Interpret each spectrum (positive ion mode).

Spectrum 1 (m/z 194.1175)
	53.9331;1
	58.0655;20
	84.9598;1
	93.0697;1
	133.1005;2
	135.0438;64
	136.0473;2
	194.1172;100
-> Ion formula C11H16NO2+; adduct and structure open. Retention 2.4 min.
Possible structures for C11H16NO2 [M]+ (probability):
- (4-carboxyphenyl)methyl-trimethylazanium, C[N+](C)(C)Cc1ccc(C(=O)O)cc1, p=31%
- (3-carboxyphenyl)methyl-trimethylazanium, C[N+](C)(C)Cc1cccc(C(=O)O)c1, p=5%
- not listed, p=64%

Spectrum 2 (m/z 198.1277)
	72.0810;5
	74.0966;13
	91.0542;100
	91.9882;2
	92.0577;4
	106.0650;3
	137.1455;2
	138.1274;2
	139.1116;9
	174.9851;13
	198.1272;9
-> Main product ions: 91.0542 C7H7+, 72.0810 C4H10N+. Ion formula C14H16N+; adduct and structure open. Retention 2.8 min.

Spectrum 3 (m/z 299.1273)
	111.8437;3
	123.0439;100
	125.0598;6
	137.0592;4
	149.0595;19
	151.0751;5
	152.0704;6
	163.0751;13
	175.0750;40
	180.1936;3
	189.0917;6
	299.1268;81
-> Assigned ions: 175.0750 C11H11O2+, 163.0751 C10H11O2+, 149.0595 C9H9O2+, 123.0439 C7H7O2+. Ion formula C18H19O4+; adduct and structure open. Retention 2.5 min.

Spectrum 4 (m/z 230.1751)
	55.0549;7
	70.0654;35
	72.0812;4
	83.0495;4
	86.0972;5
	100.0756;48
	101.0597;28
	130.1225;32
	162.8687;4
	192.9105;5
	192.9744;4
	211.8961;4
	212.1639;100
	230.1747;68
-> Fragments: 212.1639 C12H22NO2+, 100.0756 C5H10NO+, 70.0654 C4H8N+. Ion formula C12H24NO3+; adduct and structure open. Retention 2.6 min.

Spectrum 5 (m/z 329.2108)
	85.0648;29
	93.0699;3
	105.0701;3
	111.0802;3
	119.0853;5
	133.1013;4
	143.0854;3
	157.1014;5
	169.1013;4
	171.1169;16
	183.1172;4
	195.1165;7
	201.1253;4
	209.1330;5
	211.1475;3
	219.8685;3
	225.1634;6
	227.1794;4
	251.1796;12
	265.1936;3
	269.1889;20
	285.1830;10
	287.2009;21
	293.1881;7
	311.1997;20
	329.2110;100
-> Peaks explained: 311.1997 C21H27O2+, 287.2009 C19H27O2+, 269.1889 C19H25O+, 251.1796 C19H23+, 171.1169 C13H15+, 85.0648 C5H9O+. Ion formula C21H29O3+; adduct and structure open. Retention 2.7 min.

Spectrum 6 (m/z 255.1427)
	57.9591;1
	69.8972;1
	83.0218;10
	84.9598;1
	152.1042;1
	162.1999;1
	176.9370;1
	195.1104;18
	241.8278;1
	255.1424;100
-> No annotation. Retention 2.4 min.

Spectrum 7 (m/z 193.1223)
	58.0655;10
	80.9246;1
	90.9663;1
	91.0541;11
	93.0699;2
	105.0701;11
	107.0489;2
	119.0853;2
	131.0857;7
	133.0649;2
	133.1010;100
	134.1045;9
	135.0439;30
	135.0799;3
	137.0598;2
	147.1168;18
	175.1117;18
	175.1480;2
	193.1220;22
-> Ion formula C12H17O2+; adduct and structure open. Retention 2.6 min.

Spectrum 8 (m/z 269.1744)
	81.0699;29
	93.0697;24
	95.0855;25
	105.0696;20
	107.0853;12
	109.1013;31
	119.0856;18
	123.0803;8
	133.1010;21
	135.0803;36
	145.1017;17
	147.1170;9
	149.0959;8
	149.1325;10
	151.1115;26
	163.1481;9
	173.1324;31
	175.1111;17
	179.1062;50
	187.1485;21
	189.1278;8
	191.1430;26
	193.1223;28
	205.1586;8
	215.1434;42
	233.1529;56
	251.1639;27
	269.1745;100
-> Likely formula C15H24O4 ([M+H]+, ion C15H25O4+). Retention 2.3 min.
Possible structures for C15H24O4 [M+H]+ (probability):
- Deoxydihydro-artemisinin, CC1CCC2C(C)C(O)OC3OC4(C)CCC1C32O4, p=10%
- CC1CCC2C(C)COC3OC4(C)CCC1C32OO4, p=3%
- not listed, p=87%

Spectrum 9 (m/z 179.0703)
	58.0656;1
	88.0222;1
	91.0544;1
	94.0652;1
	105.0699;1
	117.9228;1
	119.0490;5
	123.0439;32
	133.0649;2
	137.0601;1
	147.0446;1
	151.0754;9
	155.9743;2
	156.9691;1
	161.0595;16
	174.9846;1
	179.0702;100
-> Likely formula C10H10O3 ([M+H]+, ion C10H11O3+). Retention 2.2 min.
Possible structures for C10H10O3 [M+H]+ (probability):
- 5,6-dihydroxy-2-methyl-2,3-dihydroinden-1-one, CC1Cc2cc(O)c(O)cc2C1=O, p=18%
- 3-(3,4-dihydroxyphenyl)-2-methylprop-2-enal, CC(C=O)=Cc1ccc(O)c(O)c1, p=4%
- 6,7-dihydroxy-3,4-dihydro-2H-naphthalen-1-one, O=C1CCCc2cc(O)c(O)cc21, p=3%
- not listed, p=75%

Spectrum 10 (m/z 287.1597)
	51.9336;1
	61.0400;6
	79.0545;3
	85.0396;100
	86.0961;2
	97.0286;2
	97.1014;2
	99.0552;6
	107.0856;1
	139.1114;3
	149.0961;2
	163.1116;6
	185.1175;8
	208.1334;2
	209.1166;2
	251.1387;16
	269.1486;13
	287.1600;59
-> Assigned ions: 251.1387 C13H19N2O3+, 85.0396 C3H5N2O+. Likely formula C13H22N2O5 ([M+H]+, ion C13H23N2O5+). Retention 2.6 min.
Possible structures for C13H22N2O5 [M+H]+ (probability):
- O=C(O)CCCCCCCC(C(=O)O)C1CNC(=O)N1 (in silico), p=13%
- not listed, p=87%

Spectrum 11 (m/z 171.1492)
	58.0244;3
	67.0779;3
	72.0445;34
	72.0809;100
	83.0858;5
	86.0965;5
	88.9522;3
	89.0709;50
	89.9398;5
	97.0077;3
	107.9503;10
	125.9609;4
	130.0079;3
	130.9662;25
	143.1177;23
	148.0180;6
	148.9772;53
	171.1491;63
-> Likely formula C9H18N2O ([M+H]+, ion C9H19N2O+). Retention 2.1 min.
Possible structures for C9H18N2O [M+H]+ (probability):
- 3-Cyclohexyl-1,1-dimethylurea, CN(C)C(=O)NC1CCCCC1, p=11%
- not listed, p=89%

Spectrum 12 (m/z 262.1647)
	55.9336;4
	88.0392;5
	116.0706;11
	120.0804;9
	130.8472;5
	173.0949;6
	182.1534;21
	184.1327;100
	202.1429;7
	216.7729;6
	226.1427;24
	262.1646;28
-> Ion formula C12H24NO5+; adduct and structure open. Retention 2.2 min.

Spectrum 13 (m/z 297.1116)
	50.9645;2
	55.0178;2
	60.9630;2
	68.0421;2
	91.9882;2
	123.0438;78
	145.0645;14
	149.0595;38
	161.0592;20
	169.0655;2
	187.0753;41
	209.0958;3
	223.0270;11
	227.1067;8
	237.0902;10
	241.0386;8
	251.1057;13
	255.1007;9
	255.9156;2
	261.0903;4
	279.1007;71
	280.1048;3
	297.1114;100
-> Ion formula C18H17O4+; adduct and structure open. Retention 2.7 min.

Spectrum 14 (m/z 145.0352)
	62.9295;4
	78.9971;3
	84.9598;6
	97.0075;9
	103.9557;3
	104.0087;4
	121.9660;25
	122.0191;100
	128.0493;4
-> No annotation. Retention 2.3 min.

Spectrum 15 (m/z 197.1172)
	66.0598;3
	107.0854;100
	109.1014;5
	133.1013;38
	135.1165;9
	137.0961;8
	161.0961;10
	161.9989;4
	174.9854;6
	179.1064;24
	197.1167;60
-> [M+H]+ of C11H16O3. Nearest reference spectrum Loliolide, CC1(C)CC(O)CC2(C)OC(=O)C=C12; the fit is partial, so an isomer is as likely. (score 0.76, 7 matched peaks). Retention 2.6 min.

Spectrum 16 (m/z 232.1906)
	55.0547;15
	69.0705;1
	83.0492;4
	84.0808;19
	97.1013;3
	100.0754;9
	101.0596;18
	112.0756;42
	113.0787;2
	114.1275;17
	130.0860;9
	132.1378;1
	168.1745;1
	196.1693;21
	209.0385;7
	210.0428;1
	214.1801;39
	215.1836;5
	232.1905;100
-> Fragment formulas: 214.1801 C12H24NO2+, 112.0756 C6H10NO+. Likely formula C12H25NO3 ([M+H]+, ion C12H26NO3+). Retention 2.7 min.

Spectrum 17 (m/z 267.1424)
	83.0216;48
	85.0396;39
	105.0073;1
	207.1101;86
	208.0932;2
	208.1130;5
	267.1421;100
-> Not annotated. Retention 2.0 min.

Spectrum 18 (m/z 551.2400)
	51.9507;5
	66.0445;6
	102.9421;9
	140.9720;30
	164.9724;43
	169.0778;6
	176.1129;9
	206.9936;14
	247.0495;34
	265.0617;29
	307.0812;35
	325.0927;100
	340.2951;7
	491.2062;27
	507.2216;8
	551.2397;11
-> Unassigned. Retention 2.0 min.

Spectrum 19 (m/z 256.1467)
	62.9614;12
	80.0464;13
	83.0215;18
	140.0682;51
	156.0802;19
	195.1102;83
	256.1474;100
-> Unknown. Retention 2.5 min.

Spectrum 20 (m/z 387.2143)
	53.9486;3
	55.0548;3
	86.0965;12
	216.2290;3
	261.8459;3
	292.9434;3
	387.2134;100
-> No annotation. Retention 2.9 min.

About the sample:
Species: Rattus
MS platform: Q Exactive
Preparation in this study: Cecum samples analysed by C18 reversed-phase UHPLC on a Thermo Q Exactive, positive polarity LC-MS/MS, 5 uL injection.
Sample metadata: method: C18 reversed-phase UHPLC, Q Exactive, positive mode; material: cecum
Project: SEED - Rat Cecum
Tags: SEED, CMI, rat, cecum
